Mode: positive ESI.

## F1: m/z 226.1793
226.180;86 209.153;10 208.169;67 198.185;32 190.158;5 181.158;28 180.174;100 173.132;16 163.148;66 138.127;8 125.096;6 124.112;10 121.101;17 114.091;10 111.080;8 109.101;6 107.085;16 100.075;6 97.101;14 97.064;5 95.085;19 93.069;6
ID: Ion formula C13H24NO2+; adduct and structure open. Observed at 4.7 min.

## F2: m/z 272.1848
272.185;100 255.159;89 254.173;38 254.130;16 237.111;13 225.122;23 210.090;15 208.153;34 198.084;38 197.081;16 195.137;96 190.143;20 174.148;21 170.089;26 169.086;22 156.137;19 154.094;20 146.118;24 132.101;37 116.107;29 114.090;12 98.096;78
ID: Ion formula C14H26NO4+; adduct and structure open. Observed at 2.7 min.

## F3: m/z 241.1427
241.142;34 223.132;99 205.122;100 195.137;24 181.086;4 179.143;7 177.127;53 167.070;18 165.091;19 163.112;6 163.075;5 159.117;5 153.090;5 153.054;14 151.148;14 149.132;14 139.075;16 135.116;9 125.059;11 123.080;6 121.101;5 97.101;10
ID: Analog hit: Loliolide | CC1(C)CC(O)CC2(C)OC(=O)C=C12 | [M+H]+ | delta +44.0262 | +C2H4O. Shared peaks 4, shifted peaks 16. That gives C13H20O4 ([M+H]+). The link is tentative. Observed at 2.8 min.

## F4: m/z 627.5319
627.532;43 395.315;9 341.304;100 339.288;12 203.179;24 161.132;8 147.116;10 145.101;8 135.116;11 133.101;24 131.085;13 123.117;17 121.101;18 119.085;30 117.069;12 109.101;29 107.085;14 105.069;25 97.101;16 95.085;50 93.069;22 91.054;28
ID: Ion C41H71O4+, likely [M+H-H2O]+ of C41H72O5; structure open. Class: Glycerolipids. Observed at 3.5 min.

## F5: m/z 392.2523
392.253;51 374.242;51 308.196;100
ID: Ion C21H34N3O4+, likely [M+H]+ of C21H33N3O4; structure open. Class: Benzene and substituted derivatives. Observed at 6.1 min.
Ranked candidates for C21H33N3O4 [M+H]+: CC(C)(C)C(=O)Nc1cc(NC(=O)C(C)(C)C)c(O)c(NC(=O)C(C)(C)C)c1 (in silico) (0.04); CC(C)CC(=O)Nc1cc(NC(=O)CC(C)C)c(O)c(NC(=O)CC(C)C)c1 (in silico) (0.04); CCCCC(=O)Nc1cc(NC(=O)CCCC)c(O)c(NC(=O)CCCC)c1 (in silico) (0.03); none of these (0.89)

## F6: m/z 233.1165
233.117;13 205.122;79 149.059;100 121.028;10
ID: Ion formula C14H17O3+; adduct and structure open. Class: Organooxygen compounds. Observed at 4.7 min.

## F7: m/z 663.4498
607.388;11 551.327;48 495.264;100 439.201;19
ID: [M+H]+ of Tris(2,4-di-tert-butylphenyl)phosphate (C42H63O4P); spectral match. CC(C)(C)c1ccc(OP(=O)(Oc2ccc(C(C)(C)C)cc2C(C)(C)C)Oc2ccc(C(C)(C)C)cc2C(C)(C)C)c(C(C)(C)C)c1. Observed at 1.9 min.

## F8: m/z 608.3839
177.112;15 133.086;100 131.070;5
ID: [M+NH4]+ of C26H54O14: HO-PEG13-OH, OCCOCCOCCOCCOCCOCCOCCOCCOCCOCCOCCOCCOCCO, or an isomer much like it. Class: Organooxygen compounds. Observed at 4.4 min.
Ranked candidates for C26H54O14 [M+NH4]+: HO-PEG13-OH, OCCOCCOCCOCCOCCOCCOCCOCCOCCOCCOCCOCCOCCO (0.46); none of these (0.54)

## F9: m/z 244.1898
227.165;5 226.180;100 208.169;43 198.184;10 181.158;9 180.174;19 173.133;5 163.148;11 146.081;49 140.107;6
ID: Ion C13H26NO3+, likely [M+H]+ of C13H25NO3; structure open. Observed at 2.8 min.

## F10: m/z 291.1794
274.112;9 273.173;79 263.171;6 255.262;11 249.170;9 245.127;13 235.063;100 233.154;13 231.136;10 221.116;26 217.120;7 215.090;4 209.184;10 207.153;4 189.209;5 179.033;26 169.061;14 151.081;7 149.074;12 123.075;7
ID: No confident match or formula. Observed at 6.5 min.

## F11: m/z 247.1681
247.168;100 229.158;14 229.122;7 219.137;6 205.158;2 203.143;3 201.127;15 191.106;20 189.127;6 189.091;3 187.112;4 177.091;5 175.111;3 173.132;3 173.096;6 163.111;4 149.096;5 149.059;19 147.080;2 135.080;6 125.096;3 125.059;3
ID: Ion formula C16H23O2+; adduct and structure open. Observed at 6.4 min.

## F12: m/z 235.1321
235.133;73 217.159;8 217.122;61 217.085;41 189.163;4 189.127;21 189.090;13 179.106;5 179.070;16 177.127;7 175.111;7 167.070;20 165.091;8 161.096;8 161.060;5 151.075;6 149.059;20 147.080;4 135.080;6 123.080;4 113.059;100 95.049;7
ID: Ion C14H19O3+, likely [M+H]+ of C14H18O3; structure open. Observed at 6.3 min.

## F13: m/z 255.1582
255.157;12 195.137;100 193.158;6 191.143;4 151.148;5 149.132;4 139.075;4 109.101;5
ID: Ion formula C14H23O4+; adduct and structure open. Observed at 4.8 min.

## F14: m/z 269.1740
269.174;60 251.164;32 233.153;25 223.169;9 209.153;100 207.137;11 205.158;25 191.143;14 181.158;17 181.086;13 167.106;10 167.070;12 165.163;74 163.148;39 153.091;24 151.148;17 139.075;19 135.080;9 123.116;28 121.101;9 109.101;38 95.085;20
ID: Ion formula C15H25O4+; adduct and structure open. Observed at 2.7 min.

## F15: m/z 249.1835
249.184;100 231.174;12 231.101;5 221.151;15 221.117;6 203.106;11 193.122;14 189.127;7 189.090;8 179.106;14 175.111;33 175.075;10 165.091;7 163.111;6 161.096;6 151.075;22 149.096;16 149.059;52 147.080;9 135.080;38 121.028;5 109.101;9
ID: Ion C16H25O2+, likely [M+H]+ of C16H24O2; structure open. Observed at 3.6 min.

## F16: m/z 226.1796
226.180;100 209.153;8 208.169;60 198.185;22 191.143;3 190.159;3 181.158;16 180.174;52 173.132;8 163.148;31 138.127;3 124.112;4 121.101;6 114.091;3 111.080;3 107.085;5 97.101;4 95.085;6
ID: Ion formula C13H24NO2+; adduct and structure open. Observed at 2.8 min.

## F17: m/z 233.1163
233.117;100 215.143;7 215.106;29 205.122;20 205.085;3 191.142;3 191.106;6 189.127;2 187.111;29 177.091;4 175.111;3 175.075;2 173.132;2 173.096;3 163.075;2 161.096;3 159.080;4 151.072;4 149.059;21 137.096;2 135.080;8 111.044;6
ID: Ion formula C14H17O3+; adduct and structure open. Observed at 6.0 min.

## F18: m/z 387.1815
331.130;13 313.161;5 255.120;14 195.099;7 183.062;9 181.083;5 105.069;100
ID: Unassigned. Observed at 4.6 min.

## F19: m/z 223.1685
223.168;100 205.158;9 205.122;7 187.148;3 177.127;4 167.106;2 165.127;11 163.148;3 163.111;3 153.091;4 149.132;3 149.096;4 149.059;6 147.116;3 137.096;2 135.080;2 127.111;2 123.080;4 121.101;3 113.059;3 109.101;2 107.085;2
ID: Ion C14H23O2+, likely [M+H]+ of C14H22O2; structure open. Observed at 6.2 min.

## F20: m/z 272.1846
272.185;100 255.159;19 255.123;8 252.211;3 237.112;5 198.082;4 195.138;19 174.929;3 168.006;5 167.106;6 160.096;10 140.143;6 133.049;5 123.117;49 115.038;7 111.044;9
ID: Ion formula C14H26NO4+; adduct and structure open. Observed at 4.8 min.

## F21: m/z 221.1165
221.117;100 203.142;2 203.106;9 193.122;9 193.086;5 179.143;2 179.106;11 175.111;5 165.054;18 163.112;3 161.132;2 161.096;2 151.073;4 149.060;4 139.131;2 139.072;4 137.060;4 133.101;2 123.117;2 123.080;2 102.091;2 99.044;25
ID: Ion formula C13H17O3+; adduct and structure open. Observed at 4.8 min.

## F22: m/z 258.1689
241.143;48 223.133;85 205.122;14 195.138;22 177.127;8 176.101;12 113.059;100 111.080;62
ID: Ion formula C13H24NO4+; adduct and structure open. Observed at 5.8 min.

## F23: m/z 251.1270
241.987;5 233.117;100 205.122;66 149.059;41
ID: Ion C14H19O4+, likely [M+H]+ of C14H18O4; structure open. Observed at 2.7 min.
Ranked candidates for C14H18O4 [M+H]+: 5-(4-ethoxyphenyl)-3-methyl-5-oxopentanoic acid, CCOc1ccc(C(=O)CC(C)CC(=O)O)cc1 (0.22); 6-(4-ethoxyphenyl)-6-oxohexanoic acid, CCOc1ccc(C(=O)CCCCC(=O)O)cc1 (0.17); none of these (0.61)

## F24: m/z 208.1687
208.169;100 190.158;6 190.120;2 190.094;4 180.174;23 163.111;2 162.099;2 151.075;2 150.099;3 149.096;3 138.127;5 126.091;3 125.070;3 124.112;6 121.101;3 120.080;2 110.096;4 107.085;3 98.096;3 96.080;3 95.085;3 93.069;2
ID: Ion formula probably C13H22NO+. Observed at 6.1 min.

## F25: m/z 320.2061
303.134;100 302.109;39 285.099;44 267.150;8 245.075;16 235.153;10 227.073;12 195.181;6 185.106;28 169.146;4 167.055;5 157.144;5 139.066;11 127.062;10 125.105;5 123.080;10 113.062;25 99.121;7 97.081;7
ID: No confident match or formula. Observed at 4.8 min.

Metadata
Species: Homo sapiens
MS platform: LTQ Orbitrap Velos
Sample: extract: MPLEx chloroform phase (lipids); method: lipidomics, positive mode, HSS T3 column, LTQ Orbitrap Velos; treatment: mock infection; time: 12 h; material: primary human microvascular endothelial cells
Title: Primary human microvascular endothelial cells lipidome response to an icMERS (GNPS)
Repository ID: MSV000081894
